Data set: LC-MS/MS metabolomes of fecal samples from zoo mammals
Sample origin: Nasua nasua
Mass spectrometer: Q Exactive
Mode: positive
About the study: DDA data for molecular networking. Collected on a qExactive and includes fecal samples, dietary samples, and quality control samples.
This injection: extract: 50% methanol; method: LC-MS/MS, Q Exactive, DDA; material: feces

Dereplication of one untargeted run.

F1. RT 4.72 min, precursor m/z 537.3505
  84.0445 (5) (C4H6NO+)
  101.0708 (5) (C4H9N2O+)
  128.0704 (5)
  129.0657 (53) (C5H9N2O2+)
  130.0498 (39) (C5H8NO3+)
  147.0763 (95) (C5H11N2O3+)
  159.1172 (4) (C12H15+)
  209.1321 (13) (C16H17+)
  213.1642 (5) (C16H21+)
  227.1432 (11) (C16H19O+)
  229.1588 (5) (C16H21O+)
  255.1732 (5) (C18H23O+)
  295.2063 (5) (C21H27O+)
  309.2580 (5) (C23H33+)
  319.2415 (36)
  337.2518 (100)
  466.2957 (5) (C29H40NO4+ (loss of H9NO3))
  483.3138 (20)
Call: [M+H]+ of C29H48N2O7. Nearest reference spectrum Gln-CA, CC(CCC(=O)NC(CCC(N)=O)C(=O)O)C1CCC2C3C(O)CC4CC(O)CCC4(C)C3CC(O)C12C; the fit is partial, so an isomer is as likely.

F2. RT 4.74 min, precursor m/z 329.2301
  81.0698 (8) (C6H9+)
  95.0855 (7) (C7H11+)
  107.0854 (5) (C8H11+)
  109.1011 (6) (C8H13+)
  121.1010 (10) (C9H13+)
  131.0855 (4) (C10H11+ (loss of C8H22O5))
  133.1011 (6) (C10H13+ (loss of C8H20O5))
  139.1116 (4) (C9H15O+ (loss of C9H18O4))
  145.1009 (3) (C11H13+ (loss of C7H20O5))
  147.1165 (5) (C11H15+ (loss of C7H18O5))
  153.0909 (10)
  167.1065 (9) (C10H15O2+ (loss of C8H18O3))
  229.1947 (6) (C17H25+ (loss of CH8O5))
  247.2054 (8) (C17H27O+ (loss of CH6O4))
  257.1895 (7) (C18H25O+ (loss of H8O4))
  265.2159 (12) (C17H29O2+ (loss of CH2O2 + H2O))
  275.2001 (40) (C18H27O2+ (loss of 3 H2O))
  293.2105 (100) (C18H29O3+ (loss of 2 H2O))
Call: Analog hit: 3a-7,12-diketo-cholanic-acid | CC(CCC(=O)O)C1CCC2C3C(=O)CC4CC(O)CCC4(C)C3CC(=O)C12C | [M+H]+ | delta -76.0313 | -C6H4. 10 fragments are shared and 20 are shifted. That gives C18H32O5 ([M+H]+). The formula is firmer than the structure.

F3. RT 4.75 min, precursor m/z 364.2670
  81.0699 (5) (C6H9+)
  95.0855 (7) (C7H11+)
  107.0855 (5) (C8H11+)
  109.1014 (7) (C8H13+)
  121.1012 (8) (C9H13+)
  133.1010 (7) (C10H13+)
  145.1010 (4) (C11H13+)
  147.1170 (5) (C11H15+)
  149.0961 (4) (C10H13O+)
  153.0910 (9) (C9H13O2+)
  159.1169 (5) (C12H15+)
  167.1072 (7) (C10H15O2+ (loss of C8H23NO4))
  239.1791 (6)
  247.2055 (5) (C17H27O+ (loss of CH11NO5))
  257.1897 (12)
  265.2162 (10) (C17H29O2+ (loss of CH9NO4))
  275.2002 (68) (C18H27O2+ (loss of H11NO4))
  293.2106 (100) (C18H29O3+ (loss of H9NO3))
Call: Likely formula C18H34O6 ([M+NH4]+, ion C18H38NO6+). Likely class: Fatty Acyls.
Chance of each structure for C18H34O6 [M+NH4]+: Phloionic acid, O=C(O)CCCCCCCC(O)C(O)CCCCCCCC(=O)O (46%); something else (54%)

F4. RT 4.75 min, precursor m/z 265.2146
  67.0544 (68) (C5H7+ (loss of C12H22O2))
  69.0700 (23) (C5H9+ (loss of C12H20O2))
  81.0699 (100) (C6H9+ (loss of C11H20O2))
  83.0855 (18) (C6H11+ (loss of C11H18O2))
  93.0699 (29) (C7H9+ (loss of C10H20O2))
  95.0855 (94) (C7H11+ (loss of C10H18O2))
  105.0335 (47) (C7H5O+ (loss of C10H24O))
  107.0855 (28) (C8H11+ (loss of C9H18O2))
  109.1011 (78) (C8H13+ (loss of C9H16O2))
  121.1012 (54) (C9H13+ (loss of C8H16O2))
  123.1168 (36) (C9H15+ (loss of C8H14O2))
  133.1012 (34) (C10H13+ (loss of C7H16O2))
  135.1168 (27) (C10H15+ (loss of C7H14O2))
  147.1167 (33) (C11H15+ (loss of C6H14O2))
  201.0714 (18)
  229.1949 (26) (C17H25+ (loss of 2 H2O))
  247.2055 (43) (C17H27O+ (loss of H2O))
  265.2160 (63) (C17H29O2+ precursor)
Call: Ion formula C17H29O2+; adduct and structure open. Likely class: Fatty Acyls.

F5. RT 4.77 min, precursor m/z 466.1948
  76.0394 (15) (C2H6NO2+)
  163.0866 (31) (C9H11N2O+)
  239.1181 (11) (C15H15N2O+)
  285.1230 (54) (C16H17N2O3+ (loss of C9H11NO3))
  297.1229 (20) (C17H17N2O3+ (loss of C8H11NO3))
  304.1176 (69) (C16H18NO5+ (loss of C9H10N2O))
  319.1285 (19) (C16H19N2O5+ (loss of C9H9NO))
  331.1284 (9) (C17H19N2O5+ (loss of C8H9NO))
  337.2522 (18)
  343.1273 (15) (C18H19N2O5+ (loss of C7H9NO))
  389.1480 (20) (C23H21N2O4+ (loss of C2H7NO2))
  391.1509 (10) (C22H21N3O4+•)
  392.1596 (9) (C22H22N3O4+ (loss of C3H6O2))
  393.1669 (16) (C22H23N3O4+•)
  406.1758 (68) (C23H24N3O4+ (loss of C2H4O2))
  448.1848 (9) (C25H26N3O5+ (loss of H2O))
  451.1721 (13) (C24H25N3O6+•)
  466.1963 (100) (C25H28N3O6+ precursor)
Call: Likely formula C25H27N3O6 ([M+H]+, ion C25H28N3O6+). Likely class: Tetrapyrroles and derivatives.
Chance of each structure for C25H27N3O6 [M+H]+: Uroerythrin, C=CC1=C(C)C(=O)N=C1C=c1[nH]c(=Cc2[nH]c(O)c(C)c2CCC(=O)O)c(CCC(=O)O)c1C (29%); C=CC1=C(C)C(=Cc2[nH]c(C=C3NC(=O)C(C)=C3CCC(=O)O)c(CCC(=O)O)c2C)NC1=O (25%); something else (46%)

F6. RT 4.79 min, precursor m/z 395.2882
  70.0652 (100) (C4H8N+)
  81.0699 (5) (C6H9+)
  87.0916 (53) (C4H11N2+)
  88.0756 (15) (C4H10NO+)
  109.1012 (4) (C8H13+)
  147.0805 (4) (C10H11O+)
  151.0752 (5) (C9H11O2+)
  163.0753 (5) (C10H11O2+)
  175.0752 (5) (C11H11O2+)
  180.1013 (4) (C10H14NO2+)
  227.1790 (5)
  245.1898 (16) (C17H25O+ (loss of C5H14N2O3))
  255.1737 (6)
  273.1842 (10)
  330.2421 (32) (C21H32NO2+ (loss of CH7NO2))
  359.2689 (31) (C22H35N2O2+ (loss of 2 H2O))
  360.2525 (10) (C22H34NO3+ (loss of H2O + NH3))
  377.2789 (17) (C22H37N2O3+ (loss of H2O))
Call: Likely formula C22H38N2O4 ([M+H]+, ion C22H39N2O4+).

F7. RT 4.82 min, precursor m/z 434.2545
  57.0337 (7) (C3H5O+)
  67.0543 (27) (C5H7+)
  81.0698 (62) (C6H9+)
  95.0855 (5) (C7H11+)
  109.1011 (22) (C8H13+)
  122.0270 (18) (C3H8NO2S+)
  123.1168 (49) (C9H15+)
  141.1272 (11) (C9H17O+)
  149.1325 (4) (C11H17+)
  155.1065 (56) (C9H15O2+)
  173.1172 (100) (C9H17O3+)
  242.1208 (6) (C12H20NO2S+ (loss of C9H20O4))
  244.1361 (6) (C12H22NO2S+ (loss of C9H18O4))
  277.2159 (21) (C18H29O2+ (loss of C3H11NO4S))
  295.2263 (21) (C18H31O3+ (loss of C3H9NO3S))
  316.1579 (8) (C15H26NO4S+ (loss of C6H14O2))
  370.2402 (16) (C20H36NO3S+ (loss of CH2O2 + H2O))
  416.2467 (8) (C21H38NO5S+ (loss of H2O))
Call: Likely formula C21H39NO6S ([M+H]+, ion C21H40NO6S+).

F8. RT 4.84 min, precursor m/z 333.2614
  67.0543 (39) (C5H7+)
  69.0699 (20) (C5H9+)
  81.0698 (83) (C6H9+)
  83.0855 (17) (C6H11+)
  95.0854 (100) (C7H11+)
  107.0855 (19) (C8H11+)
  109.1011 (72) (C8H13+)
  121.1010 (37) (C9H13+)
  123.1168 (40) (C9H15+)
  133.1012 (18) (C10H13+)
  135.1166 (28) (C10H15+ (loss of C8H22O5))
  137.1323 (21) (C10H17+ (loss of C8H20O5))
  147.1168 (21) (C11H15+ (loss of C7H22O5))
  149.1328 (15) (C11H17+ (loss of C7H20O5))
  161.1324 (20) (C12H17+ (loss of C6H20O5))
  243.2107 (20) (C18H27+ (loss of H10O5))
  261.2208 (53) (C18H29O+ (loss of H8O4))
  279.2316 (73) (C18H31O2+ (loss of 3 H2O))
Call: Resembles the [M+H]+ spectrum of 13,14-dihydro Prostaglandin F1-alpha (CCCCCC(O)CCC1C(O)CC(O)C1CCCCCCC(=O)O, m/z 359.2792); the precursor differs by -C2H2. 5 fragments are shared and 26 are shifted. Likely C18H36O5, observed as [M+H]+. Suggests C2H2 fewer. Treat the relationship as a lead only.
